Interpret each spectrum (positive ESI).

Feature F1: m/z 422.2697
> 113.060 0.03 (C6H9O2+)
> 123.081 0.03 (C8H11O+)
> 160.112 0.03 (C11H14N+)
> 161.120 0.07 (C11H15N+•)
> 245.214 0.12 (C17H27N+•)
> 246.222 0.09 (C17H28N+ loss of C10H8O3)
> 247.206 0.03 (C17H27O+ loss of C10H9NO2)
> 302.212 0.07 (C19H28NO2+ loss of C8H8O)
> 303.197 0.02 (C19H27O3+ loss of C8H9N)
> 376.264 0.03 (C26H34NO+ loss of CH2O2)
> 378.279 0.06 (C26H36NO+ loss of CO2)
> 404.259 0.08 (C27H34NO2+ loss of H2O)
> 405.243 0.02 (C27H33O3+ loss of NH3)
> 422.270 1.00 (C27H36NO3+ precursor)
Assignment: The ion is C27H36NO3+. (p = 0.98). Observed at 5.2 min.

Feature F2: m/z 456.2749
> 120.081 0.18 (C8H10N+)
> 121.084 0.08
> 162.092 0.35 (C10H12NO+)
> 163.094 0.13
> 177.115 0.23
> 260.201 0.07 (C17H26NO+ loss of C10H12O4)
> 261.209 1.00 (C17H27NO+•)
> 262.215 0.14
> 279.219 0.11 (C17H29NO2+•)
> 310.164 0.15
> 420.254 0.22 (C27H34NO3+ loss of 2 H2O)
> 438.264 0.88 (C27H36NO4+ loss of H2O)
> 439.267 0.16
> 456.275 0.51 (C27H38NO5+ precursor)
Assignment: The ion is C27H38NO5+. (p = 0.92). Observed at 5.0 min.

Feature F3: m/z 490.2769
> 120.066 0.07 (C4H10NO3+)
> 120.081 0.03
> 130.050 0.07 (C5H8NO3+)
> 171.077 0.03
> 189.087 0.04
> 199.071 0.03
> 200.055 0.05 (C8H10NO5+)
> 210.186 0.03
> 217.082 0.44 (C8H13N2O5+)
> 228.196 1.00 (C13H26NO2+)
> 229.200 0.11
> 235.093 0.26 (C8H15N2O6+)
> 256.191 0.19 (C14H26NO3+)
> 472.271 0.04
Assignment: Likely formula C22H39N3O9 ([M+H]+, ion C22H40N3O9+). (p = 1.00). Observed at 4.5 min.

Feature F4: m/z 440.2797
> 161.120 0.07 (C11H15N+•)
> 178.123 0.19 (C11H16NO+)
> 245.214 0.12 (C17H27N+•)
> 246.222 0.17 (C17H28N+ loss of C10H10O4)
> 263.225 0.34 (C17H29NO+•)
> 284.201 0.14 (C19H26NO+ loss of C8H12O3)
> 302.212 0.16 (C19H28NO2+ loss of C8H10O2)
> 376.264 0.12 (C26H34NO+ loss of CH2O2 + H2O)
> 378.279 0.06 (C26H36NO+ loss of CH2O3)
> 404.259 0.06 (C27H34NO2+ loss of 2 H2O)
> 412.285 0.09 (C26H38NO3+ loss of CO)
> 422.269 0.44 (C27H36NO3+ loss of H2O)
> 423.274 0.08
> 440.280 1.00 (C27H38NO4+ precursor)
Assignment: The ion is C27H38NO4+. Class: Carboxylic acids and derivatives. (p = 1.00). Observed at 5.3 min.

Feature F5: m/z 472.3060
> 112.076 0.06 (C6H10NO+)
> 137.060 0.09 (C8H9O2+)
> 178.123 0.05 (C11H16NO+)
> 245.214 0.05
> 246.222 0.20 (C17H28N+)
> 263.225 0.34 (C17H29NO+•)
> 299.201 0.08 (C20H27O2+ loss of C8H15NO3)
> 394.275 0.06 (C26H36NO2+ loss of C2H6O3)
> 422.269 0.56 (C27H36NO3+ loss of CH6O2)
> 423.275 0.08
> 440.280 1.00 (C27H38NO4+ loss of CH4O)
> 441.283 0.18
> 454.259 0.03
> 454.296 0.05 (C28H40NO4+ loss of H2O)
Assignment: The ion is C28H42NO5+. (p = 0.98). Observed at 5.0 min.

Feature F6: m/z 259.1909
> 107.086 0.11 (C8H11+ loss of C6H16O4)
> 121.101 0.19 (C9H13+ loss of C5H14O4)
> 137.133 0.11 (C10H17+ loss of C4H10O4)
> 161.133 0.10 (C12H17+ loss of C2H10O4)
> 163.148 1.00 (C12H19+ loss of C2H8O4)
> 172.952 0.12
> 181.159 0.35 (C12H21O+ loss of C2H6O3)
> 187.149 0.13 (C14H19+ loss of H8O4)
> 195.968 0.10
> 205.159 0.14 (C14H21O+ loss of 3 H2O)
> 209.190 0.17
> 223.170 0.19 (C14H23O2+ loss of 2 H2O)
> 226.217 0.13
> 240.233 0.10
Assignment: Likely formula C14H26O4 ([M+H]+, ion C14H27O4+). (p = 0.99). Observed at 4.8 min.

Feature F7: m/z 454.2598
> 131.049 0.06 (C9H7O+)
> 148.112 0.20 (C10H14N+)
> 164.107 0.21 (C10H14NO+)
> 177.055 0.07 (C10H9O3+)
> 209.079 0.06
> 220.170 0.31 (C14H22NO+)
> 260.201 0.19 (C17H26NO+ loss of C10H10O4)
> 266.118 0.15 (C17H16NO2+ loss of C10H20O3)
> 278.154 0.13 (C19H20NO+ loss of C8H16O4)
> 296.165 0.10 (C19H22NO2+ loss of C8H14O3)
> 324.160 0.27 (C20H22NO3+ loss of C7H14O2)
> 342.170 0.23 (C20H24NO4+ loss of C7H12O)
> 436.249 0.13 (C27H34NO4+ loss of H2O)
> 454.259 1.00 (C27H36NO5+ precursor)
Assignment: Best ion formula, uncertain: C27H36NO5+. (p = 0.69). Observed at 4.8 min.

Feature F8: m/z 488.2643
> 120.081 0.04 (C8H10N+)
> 121.029 1.00 (C7H5O2+)
> 246.221 0.04 (C17H28N+)
> 286.217 0.08 (C19H28NO+)
> 288.232 0.05 (C19H30NO+)
> 290.212 0.11 (C18H28NO2+ loss of C9H10O5)
> 314.212 0.33 (C20H28NO2+ loss of C7H10O5)
> 332.222 0.23 (C20H30NO3+ loss of C7H8O4)
> 408.254 0.06 (C26H34NO3+ loss of CH4O4)
> 434.233 0.05 (C27H32NO4+ loss of 3 H2O)
> 452.244 0.15 (C27H34NO5+ loss of 2 H2O)
> 470.254 0.26 (C27H36NO6+ loss of H2O)
> 471.258 0.05
> 488.265 0.07 (C27H38NO7+ precursor)
Assignment: Best ion formula, uncertain: C27H38NO7+. (p = 0.81). Observed at 4.7 min.

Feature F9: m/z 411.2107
> 156.027 0.48 (C4H7NNaO4+)
> 157.030 0.01
> 250.178 0.05 (C13H25NNaO2+ loss of C5H7NO5)
> 278.173 0.07 (C14H25NNaO3+ loss of C4H7NO4)
> 296.184 0.04 (C14H27NNaO4+ loss of C4H5NO3)
> 321.215 0.02
> 393.201 0.02 (C18H30N2NaO6+ loss of H2O)
> 411.211 1.00 (C18H32N2NaO7+ precursor)
Assignment: Likely formula C18H32N2O7 ([M+Na]+, ion C18H32N2NaO7+). (p = 0.99). Observed at 4.5 min.

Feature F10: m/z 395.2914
> 136.076 0.11 (C8H10NO+)
> 218.191 0.11 (C15H24N+ loss of C7H15NO4)
> 220.206 0.11 (C15H26N+ loss of C7H13NO4)
> 246.186 0.12 (C16H24NO+ loss of C6H15NO3)
> 267.171 0.09 (C14H23N2O3+ loss of C8H16O)
> 377.280 1.00 (C22H37N2O3+ loss of H2O)
> 378.284 0.14
> 395.292 0.04 (C22H39N2O4+ precursor)
Assignment: The ion is C22H39N2O4+. Class: Carboxylic acids and derivatives. (p = 1.00). Observed at 5.2 min.

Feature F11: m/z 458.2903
> 178.123 0.05 (C11H16NO+)
> 245.214 0.05
> 246.222 0.18 (C17H28N+)
> 247.206 0.02
> 263.225 0.28 (C17H29NO+•)
> 264.229 0.03
> 378.280 0.02
> 394.275 0.06 (C26H36NO2+ loss of CH2O2 + H2O)
> 422.269 0.52 (C27H36NO3+ loss of 2 H2O)
> 423.275 0.07
> 440.280 1.00 (C27H38NO4+ loss of H2O)
> 441.283 0.17
> 458.291 0.02 (C27H40NO5+ precursor)
Assignment: The ion is C27H40NO5+. (p = 1.00). Observed at 4.7 min.

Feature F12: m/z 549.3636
> 101.060 0.06 (C5H9O2+)
> 109.065 0.06 (C7H9O+)
> 109.101 0.06 (C8H13+)
> 111.044 0.65 (C6H7O2+)
> 113.023 0.14 (C5H5O3+)
> 123.044 0.08 (C7H7O2+)
> 123.081 0.14 (C8H11O+)
> 129.055 1.00 (C6H9O3+)
> 147.065 0.07 (C6H11O4+)
> 161.132 0.08 (C12H17+)
> 169.086 0.06 (C9H13O3+)
> 221.154 0.22 (C14H21O2+)
> 239.164 0.44 (C14H23O3+)
> 257.175 0.16 (C14H25O4+)
Assignment: The ion is C28H53O10+. (p = 0.99). Observed at 5.0 min.

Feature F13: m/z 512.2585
> 156.027 0.04 (C4H7NNaO4+)
> 257.075 0.01
> 295.200 0.01
> 321.216 0.04 (C16H30N2NaO3+ loss of C6H9NO6)
> 393.200 0.16 (C18H30N2NaO6+ loss of C4H9NO3)
> 394.203 0.02
> 411.211 0.48 (C18H32N2NaO7+ loss of C4H7NO2)
> 412.214 0.05
> 450.258 0.10 (C21H37N3NaO6+ loss of CH2O3)
> 451.263 0.02
> 468.233 0.02 (C20H35N3NaO8+ loss of C2H4O)
> 494.249 0.04 (C22H37N3NaO8+ loss of H2O)
> 495.248 0.01
> 512.258 1.00 (C22H39N3NaO9+ precursor)
Assignment: Likely formula C22H39N3O9 ([M+Na]+, ion C22H39N3NaO9+). (p = 0.99). Observed at 4.5 min.

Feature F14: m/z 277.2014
> 107.086 0.10 (C8H11+ loss of C6H18O5)
> 113.060 0.11 (C6H9O2+ loss of C8H20O3)
> 121.101 0.15 (C9H13+ loss of C5H16O5)
> 125.060 0.10 (C7H9O2+ loss of C7H20O3)
> 137.133 0.08 (C10H17+ loss of C4H12O5)
> 139.075 0.12 (C8H11O2+ loss of C6H18O3)
> 161.133 0.09 (C12H17+ loss of C2H12O5)
> 163.148 1.00 (C12H19+ loss of C2H10O5)
> 177.164 0.08 (C13H21+ loss of CH8O5)
> 181.159 0.33 (C12H21O+ loss of C2H8O4)
> 187.148 0.15 (C14H19+ loss of H10O5)
> 205.159 0.15 (C14H21O+ loss of H8O4)
> 223.170 0.24 (C14H23O2+ loss of 3 H2O)
> 260.201 0.14
Assignment: Likely formula C14H28O5 ([M+H]+, ion C14H29O5+). (p = 1.00). Observed at 4.8 min.

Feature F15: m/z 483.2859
> 323.201 0.10 (C22H27O2+ loss of C6H12N2O3)
> 402.243 0.16 (C27H32NO2+ loss of CH7NO3)
> 404.259 0.12 (C27H34NO2+ loss of CH5NO3)
> 420.254 1.00 (C27H34NO3+ loss of CH5NO2)
> 421.258 0.18
> 422.270 0.55 (C27H36NO3+ loss of CH3NO2)
> 423.272 0.08
> 430.238 0.12 (C28H32NO3+ loss of 2 H2O + NH3)
> 438.264 0.24 (C27H36NO4+ loss of CH3NO)
> 447.265 0.11 (C28H35N2O3+ loss of 2 H2O)
> 448.248 0.30 (C28H34NO4+ loss of H2O + NH3)
> 465.275 0.75 (C28H37N2O4+ loss of H2O)
> 466.278 0.14
> 483.286 0.33 (C28H39N2O5+ precursor)
Assignment: Precursor ion composition C28H39N2O5+; no structure assigned. Observed at 4.6 min.

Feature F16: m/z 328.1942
> 166.086 0.01
> 184.097 0.01
> 208.206 0.19 (C14H26N+ loss of C3H4O3S)
> 209.210 0.01
> 282.189 0.03 (C16H28NOS+ loss of CH2O2)
> 292.173 0.01 (C17H26NOS+ loss of 2 H2O)
> 310.184 0.05 (C17H28NO2S+ loss of H2O)
> 311.187 0.01
> 328.194 1.00 (C17H30NO3S+ precursor)
Assignment: Best ion formula, uncertain: C17H30NO3S+. (p = 0.66). Observed at 4.9 min.

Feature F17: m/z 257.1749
> 111.044 1.00 (C6H7O2+ loss of C8H18O2)
> 113.023 0.59 (C5H5O3+ loss of C9H20O)
> 119.086 0.14 (C9H11+ loss of C5H14O4)
> 123.044 0.71 (C7H7O2+ loss of C7H18O2)
> 129.055 0.38 (C6H9O3+ loss of C8H16O)
> 135.117 0.15 (C10H15+ loss of C4H10O4)
> 153.127 1.00 (C10H17O+ loss of C4H8O3)
> 161.133 0.34 (C12H17+ loss of C2H8O4)
> 175.148 0.17 (C13H19+ loss of CH6O4)
> 179.143 0.11 (C12H19O+ loss of C2H6O3)
> 193.159 0.11 (C13H21O+ loss of CH2O2 + H2O)
> 203.143 0.10 (C14H19O+ loss of 3 H2O)
> 221.154 0.38 (C14H21O2+ loss of 2 H2O)
> 239.164 0.48 (C14H23O3+ loss of H2O)
Assignment: The ion is C14H25O4+. (p = 1.00) May be an in-source fragment of F12. Observed at 5.0 min.

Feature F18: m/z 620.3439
> 177.055 0.08 (C10H9O3+)
> 245.214 0.11 (C17H27N+•)
> 246.222 0.15 (C17H28N+)
> 247.206 0.08 (C17H27O+)
> 263.225 0.18 (C17H29NO+•)
> 422.270 0.55 (C27H36NO3+ loss of C6H14O7)
> 423.278 0.07
> 440.280 1.00 (C27H38NO4+ loss of C6H12O6)
> 441.284 0.19
> 458.291 0.13 (C27H40NO5+ loss of C6H10O5)
> 584.323 0.13 (C33H46NO8+ loss of 2 H2O)
> 602.333 0.39 (C33H48NO9+ loss of H2O)
> 603.336 0.08
> 620.344 0.10 (C33H50NO10+ precursor)
Assignment: The ion is C33H50NO10+. (p = 0.96). Observed at 4.6 min.

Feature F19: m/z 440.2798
> 107.049 0.01 (C7H7O+)
> 240.102 0.01 (C15H14NO2+)
> 268.097 0.01 (C16H14NO3+ loss of C11H24O)
> 279.138 0.01 (C19H19O2+ loss of C8H19NO2)
> 303.196 0.01 (C19H27O3+ loss of C8H11NO)
> 377.248 0.03 (C26H33O2+ loss of CH5NO2)
> 394.275 0.01 (C26H36NO2+ loss of CH2O2)
> 405.243 0.02 (C27H33O3+ loss of H2O + NH3)
> 422.270 0.06 (C27H36NO3+ loss of H2O)
> 423.253 0.11 (C27H35O4+ loss of NH3)
> 424.257 0.02
> 440.280 1.00 (C27H38NO4+ precursor)
Assignment: The ion is C27H38NO4+. (p = 0.98). Observed at 4.8 min.

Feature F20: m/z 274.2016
> 104.071 0.04
> 125.096 0.09 (C8H13O+ loss of C6H15NO3)
> 130.086 0.04
> 132.102 1.00 (C6H14NO2+ loss of C8H14O2)
> 133.105 0.04
> 210.185 0.13 (C13H24NO+ loss of CH2O2 + H2O)
> 228.196 0.21 (C13H26NO2+ loss of CH2O2)
> 238.180 0.03
> 256.191 0.21 (C14H26NO3+ loss of H2O)
> 274.202 0.07 (C14H28NO4+ precursor)
Assignment: Likely formula C14H27NO4 ([M+H]+, ion C14H28NO4+). Class: Carboxylic acids and derivatives. (p = 0.99). Observed at 4.8 min.

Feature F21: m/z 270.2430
> 109.101 0.02
> 124.112 0.05 (C8H14N+ loss of C8H18O2)
> 157.097 0.03
> 225.160 0.04
> 234.222 0.13 (C16H28N+ loss of 2 H2O)
> 235.206 0.15 (C16H27O+ loss of H2O + NH3)
> 252.233 1.00 (C16H30NO+ loss of H2O)
> 253.236 0.10
> 270.243 0.98 (C16H32NO2+ precursor)
Assignment: Likely formula C16H31NO2 ([M+H]+, ion C16H32NO2+). (p = 0.87). Observed at 5.0 min.
Structure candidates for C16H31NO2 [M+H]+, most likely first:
CCCCCCCC1CC(O)CC2(CCCCN2)O1 (in silico), p=0.12
other, p=0.88

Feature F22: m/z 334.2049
> 113.060 0.03
> 124.112 0.06 (C8H14N+)
> 234.222 0.11 (C16H28N+ loss of H4O4S)
> 235.206 0.17 (C16H27O+ loss of H5NO3S)
> 252.233 1.00 (C16H30NO+ loss of H2O3S)
> 253.236 0.10
> 316.195 0.21 (C16H30NO3S+ loss of H2O)
> 334.205 0.09 (C16H32NO4S+ precursor)
Assignment: Best ion formula, uncertain: C16H32NO4S+. (p = 0.63). Observed at 4.7 min.

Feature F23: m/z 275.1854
> 111.044 1.00 (C6H7O2+ loss of C8H20O3)
> 112.048 0.03
> 113.023 0.31 (C5H5O3+ loss of C9H22O2)
> 119.086 0.04
> 123.044 0.16 (C7H7O2+ loss of C7H20O3)
> 129.055 0.72 (C6H9O3+ loss of C8H18O2)
> 135.117 0.04 (C10H15+ loss of C4H12O5)
> 153.128 0.17 (C10H17O+ loss of C4H10O4)
> 161.133 0.12 (C12H17+ loss of C2H10O5)
> 175.148 0.06 (C13H19+ loss of CH8O5)
> 193.159 0.04
> 203.143 0.04 (C14H19O+ loss of H8O4)
> 221.154 0.16 (C14H21O2+ loss of 3 H2O)
> 239.164 0.18 (C14H23O3+ loss of 2 H2O)
Assignment: Likely formula C14H26O5 ([M+H]+, ion C14H27O5+). (p = 0.99). Observed at 5.0 min.

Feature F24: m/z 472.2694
> 107.049 0.04 (C7H7O+)
> 217.082 0.04
> 260.201 0.05 (C17H26NO+)
> 262.217 0.04 (C17H28NO+)
> 278.212 0.13 (C17H28NO2+ loss of C10H10O4)
> 280.227 0.06 (C17H30NO2+ loss of C10H8O4)
> 302.212 0.07 (C19H28NO2+ loss of C8H10O4)
> 328.155 0.05 (C19H22NO4+ loss of C8H16O2)
> 392.259 0.06 (C26H34NO2+ loss of CH4O4)
> 410.270 0.10 (C26H36NO3+ loss of CH2O3)
> 436.249 0.14 (C27H34NO4+ loss of 2 H2O)
> 454.259 0.58 (C27H36NO5+ loss of H2O)
> 455.263 0.12
> 472.270 1.00 (C27H38NO6+ precursor)
Assignment: Best ion formula, uncertain: C27H38NO6+. This ion alone may not settle the call. (p = 0.89). Observed at 4.5 min.

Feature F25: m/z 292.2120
> 111.044 0.77 (C6H7O2+ loss of C8H23NO3)
> 113.023 0.15 (C5H5O3+ loss of C9H25NO2)
> 123.044 0.09 (C7H7O2+ loss of C7H23NO3)
> 129.055 1.00 (C6H9O3+ loss of C8H21NO2)
> 130.058 0.04
> 147.065 0.04 (C6H11O4+ loss of C8H19NO)
> 153.128 0.07 (C10H17O+ loss of C4H13NO4)
> 161.133 0.07 (C12H17+ loss of C2H13NO5)
> 175.148 0.04
> 203.143 0.04 (C14H19O+ loss of H11NO4)
> 221.154 0.28 (C14H21O2+ loss of H9NO3)
> 239.164 0.51 (C14H23O3+ loss of 2 H2O + NH3)
> 240.168 0.04
> 257.175 0.11 (C14H25O4+ loss of H2O + NH3)
Assignment: Likely formula C14H26O5 ([M+NH4]+, ion C14H30NO5+). (p = 0.99). Observed at 5.0 min.

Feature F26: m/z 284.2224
> 122.060 0.06 (C7H8NO+ loss of C9H22O2)
> 140.071 1.00 (C7H10NO2+ loss of C9H20O)
> 141.074 0.03
> 248.201 0.11 (C16H26NO+ loss of 2 H2O)
> 266.212 0.30 (C16H28NO2+ loss of H2O)
> 267.215 0.03
> 284.222 0.46 (C16H30NO3+ precursor)
Assignment: Likely formula C16H29NO3 ([M+H]+, ion C16H30NO3+). (p = 0.91). Observed at 5.0 min.

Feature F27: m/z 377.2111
> 107.086 0.04 (C8H11+)
> 111.081 0.04
> 113.060 0.05 (C6H9O2+)
> 116.017 0.16 (C4H6NOS+)
> 121.101 0.06 (C9H13+)
> 144.012 0.17 (C5H6NO2S+)
> 162.022 0.76 (C5H8NO3S+)
> 163.148 0.10 (C12H19+)
> 181.159 1.00 (C12H21O+ loss of C5H12N2O4S)
> 182.162 0.08
> 256.173 0.22 (C14H26NOS+ loss of C3H7NO4)
> 274.184 0.15 (C14H28NO2S+ loss of C3H5NO3)
> 284.168 0.12 (C15H26NO2S+ loss of C2H7NO3)
> 360.185 0.03
Assignment: Likely formula C17H32N2O5S ([M+H]+, ion C17H33N2O5S+). Class: Carboxylic acids and derivatives. (p = 0.94). Observed at 5.1 min.
Structure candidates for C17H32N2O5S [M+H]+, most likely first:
CCCCCCCCCC(O)CC(=O)NC(CS)C(=O)NCC(=O)O (in silico), p=0.10
other, p=0.90

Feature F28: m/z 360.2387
> 109.029 0.03
> 126.055 0.31 (C6H8NO2+)
> 144.066 1.00 (C6H10NO3+)
> 145.069 0.03
> 163.148 0.03
> 264.196 0.03
> 276.196 0.04 (C17H26NO2+ loss of CH8O4)
> 278.212 0.15 (C17H28NO2+ loss of CH6O4)
> 282.207 0.03
> 294.207 0.44 (C17H28NO3+ loss of CH6O3)
> 295.210 0.04
> 324.217 0.05 (C18H30NO4+ loss of 2 H2O)
> 342.228 0.08 (C18H32NO5+ loss of H2O)
> 360.238 0.03 (C18H34NO6+ precursor)
Assignment: The ion is C18H34NO6+. (p = 1.00). Observed at 4.5 min.

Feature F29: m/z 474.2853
> 107.049 0.06 (C7H7O+)
> 121.028 0.10 (C7H5O2+)
> 259.206 0.05 (C18H27O+)
> 262.217 0.08 (C17H28NO+)
> 274.217 0.05 (C18H28NO+)
> 282.113 0.15
> 344.222 0.05 (C21H30NO3+ loss of C6H10O3)
> 410.270 0.05 (C26H36NO3+ loss of CH2O2 + H2O)
> 420.253 0.17 (C27H34NO3+ loss of 3 H2O)
> 438.264 1.00 (C27H36NO4+ loss of 2 H2O)
> 439.269 0.15
> 456.275 0.50 (C27H38NO5+ loss of H2O)
> 457.278 0.10
> 474.286 0.71 (C27H40NO6+ precursor)
Assignment: The ion is C27H40NO6+. (p = 0.91). Observed at 5.1 min.

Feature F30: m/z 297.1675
> 109.065 0.02 (C7H9O+ loss of C7H17NaO4)
> 111.005 0.05 (C3H4NaO3+ loss of C11H22O2)
> 111.044 0.02 (C6H7O2+ loss of C8H19NaO3)
> 123.081 0.06 (C8H11O+ loss of C6H15NaO4)
> 141.091 0.02 (C8H13O2+ loss of C6H13NaO3)
> 155.032 0.06 (C5H8NaO4+ loss of C9H18O)
> 169.047 0.07 (C6H10NaO4+ loss of C8H16O)
> 209.152 0.04 (C11H22NaO2+ loss of C3H4O3)
> 235.167 0.16 (C13H24NaO2+ loss of CH2O3)
> 236.170 0.02
> 261.146 0.03
> 279.157 0.20 (C14H24NaO4+ loss of H2O)
> 280.160 0.02
> 297.168 1.00 (C14H26NaO5+ precursor)
Assignment: Likely formula C14H26O5 ([M+Na]+, ion C14H26NaO5+). (p = 0.93). Observed at 5.0 min.

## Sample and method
Species: Pseudomonas sp. GM24
MS platform: Q Exactive
Preparation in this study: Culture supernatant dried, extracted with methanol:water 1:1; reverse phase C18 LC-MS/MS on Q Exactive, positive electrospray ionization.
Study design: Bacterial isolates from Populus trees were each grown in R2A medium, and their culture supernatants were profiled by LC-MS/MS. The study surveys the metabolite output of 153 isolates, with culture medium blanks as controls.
Strain: Pseudomonas sp. GM24
Extract: methanol-water (1:1)
Medium: R2A
Method: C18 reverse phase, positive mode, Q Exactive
Material: culture supernatant
Project: Populus trees 153 microbial isolates
MassIVE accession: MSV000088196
